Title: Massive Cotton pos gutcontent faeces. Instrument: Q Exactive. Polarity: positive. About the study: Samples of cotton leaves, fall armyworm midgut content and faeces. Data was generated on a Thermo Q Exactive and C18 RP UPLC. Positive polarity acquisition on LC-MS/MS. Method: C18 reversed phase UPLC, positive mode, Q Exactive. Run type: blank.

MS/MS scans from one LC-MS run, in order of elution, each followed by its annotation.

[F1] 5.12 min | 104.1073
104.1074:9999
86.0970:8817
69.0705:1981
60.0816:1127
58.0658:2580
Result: The ion is C5H14NO+. Confidence 0.97.
Annotated peaks: 104.1074 C5H14NO+ (precursor); 86.0970 C5H12N+ loss of H2O; 69.0705 C5H9+ loss of H2O + NH3; 60.0816 C3H10N+ loss of C2H4O; 58.0658 C3H8N+ loss of C2H6O

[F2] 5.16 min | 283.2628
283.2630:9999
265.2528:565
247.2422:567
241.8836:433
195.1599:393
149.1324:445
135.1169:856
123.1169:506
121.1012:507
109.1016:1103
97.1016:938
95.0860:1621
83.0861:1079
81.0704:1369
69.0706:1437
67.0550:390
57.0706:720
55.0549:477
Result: Ion C18H35O2+, likely [M+H]+ of C18H34O2; structure open. Confidence 0.75.
Annotated peaks: 283.2630 C18H35O2+ (precursor); 265.2528 C18H33O+ loss of H2O; 247.2422 C18H31+ loss of 2 H2O; 149.1324 C11H17+; 135.1169 C10H15+; 123.1169 C9H15+; 121.1012 C9H13+; 109.1016 C8H13+; 97.1016 C7H13+; 95.0860 C7H11+; 83.0861 C6H11+; 81.0704 C6H9+; 69.0706 C5H9+; 67.0550 C5H7+; 57.0706 C4H9+; 55.0549 C4H7+

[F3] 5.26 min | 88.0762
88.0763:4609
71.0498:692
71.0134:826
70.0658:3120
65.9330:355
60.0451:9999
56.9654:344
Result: Ion C4H10NO+, likely [M+H]+ of C4H9NO; structure open. Confidence 0.91.
Annotated peaks: 88.0763 C4H10NO+ (precursor); 71.0498 C4H7O+ loss of NH3; 70.0658 C4H8N+ loss of H2O; 60.0451 C2H6NO+ loss of C2H4
Chance of each structure for C4H9NO [M+H]+: N-ethylacetamide, CCNC(C)=O: 43%; 3-methylazetidin-2-ol, CC1CNC1O: 6%; 1-methylazetidin-2-ol, CN1CCC1O: 6%; 2-methylazetidin-2-ol, CC1(O)CCN1: 4%; not listed: 41%

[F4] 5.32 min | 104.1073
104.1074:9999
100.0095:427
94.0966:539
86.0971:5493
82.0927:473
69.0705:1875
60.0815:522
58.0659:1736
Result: The ion is C5H14NO+. Confidence 1.00.
Annotated peaks: 104.1074 C5H14NO+ (precursor); 86.0971 C5H12N+ loss of H2O; 69.0705 C5H9+ loss of H2O + NH3; 60.0815 C3H10N+ loss of C2H4O; 58.0659 C3H8N+ loss of C2H6O

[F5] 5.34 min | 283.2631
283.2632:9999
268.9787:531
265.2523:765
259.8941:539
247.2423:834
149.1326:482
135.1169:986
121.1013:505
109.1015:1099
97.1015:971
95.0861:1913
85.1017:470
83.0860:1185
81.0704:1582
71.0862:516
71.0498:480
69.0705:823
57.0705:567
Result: The ion is C18H35O2+. Confidence 1.00.
Annotated peaks: 283.2632 C18H35O2+ (precursor); 247.2423 C18H31+ loss of 2 H2O; 149.1326 C11H17+; 135.1169 C10H15+; 121.1013 C9H13+; 109.1015 C8H13+; 97.1015 C7H13+; 95.0861 C7H11+; 85.1017 C6H13+; 83.0860 C6H11+; 81.0704 C6H9+; 71.0862 C5H11+; 71.0498 C4H7O+; 69.0705 C5H9+; 57.0705 C4H9+

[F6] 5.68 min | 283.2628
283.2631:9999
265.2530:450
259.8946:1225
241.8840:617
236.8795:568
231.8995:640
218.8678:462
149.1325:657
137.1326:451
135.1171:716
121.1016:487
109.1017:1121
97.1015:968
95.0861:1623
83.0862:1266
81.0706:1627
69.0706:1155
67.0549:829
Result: The ion is C18H35O2+. Confidence 1.00.
Annotated peaks: 283.2631 C18H35O2+ (precursor); 265.2530 C18H33O+ loss of H2O; 149.1325 C11H17+; 137.1326 C10H17+; 135.1171 C10H15+; 121.1016 C9H13+; 109.1017 C8H13+; 97.1015 C7H13+; 95.0861 C7H11+; 83.0862 C6H11+; 81.0706 C6H9+; 69.0706 C5H9+; 67.0549 C5H7+

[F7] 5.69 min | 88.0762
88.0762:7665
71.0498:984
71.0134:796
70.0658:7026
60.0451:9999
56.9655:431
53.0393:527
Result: Ion C4H10NO+, likely [M+H]+ of C4H9NO; structure open. Confidence 0.91.
Annotated peaks: 88.0762 C4H10NO+ (precursor); 71.0498 C4H7O+ loss of NH3; 70.0658 C4H8N+ loss of H2O; 60.0451 C2H6NO+ loss of C2H4; 53.0393 C4H5+ loss of H2O + NH3
Chance of each structure for C4H9NO [M+H]+: N-ethylacetamide, CCNC(C)=O: 43%; 3-methylazetidin-2-ol, CC1CNC1O: 6%; 1-methylazetidin-2-ol, CN1CCC1O: 6%; 2-methylazetidin-2-ol, CC1(O)CCN1: 4%; not listed: 41%

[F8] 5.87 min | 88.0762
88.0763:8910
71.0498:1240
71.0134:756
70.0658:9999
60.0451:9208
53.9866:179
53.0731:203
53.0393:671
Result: Ion C4H10NO+, likely [M+H]+ of C4H9NO; structure open. Confidence 0.91.
Annotated peaks: 88.0763 C4H10NO+ (precursor); 71.0498 C4H7O+ loss of NH3; 70.0658 C4H8N+ loss of H2O; 60.0451 C2H6NO+ loss of C2H4; 53.0393 C4H5+ loss of H2O + NH3
Chance of each structure for C4H9NO [M+H]+: N-ethylacetamide, CCNC(C)=O: 43%; 3-methylazetidin-2-ol, CC1CNC1O: 6%; 1-methylazetidin-2-ol, CN1CCC1O: 6%; 2-methylazetidin-2-ol, CC1(O)CCN1: 4%; not listed: 41%
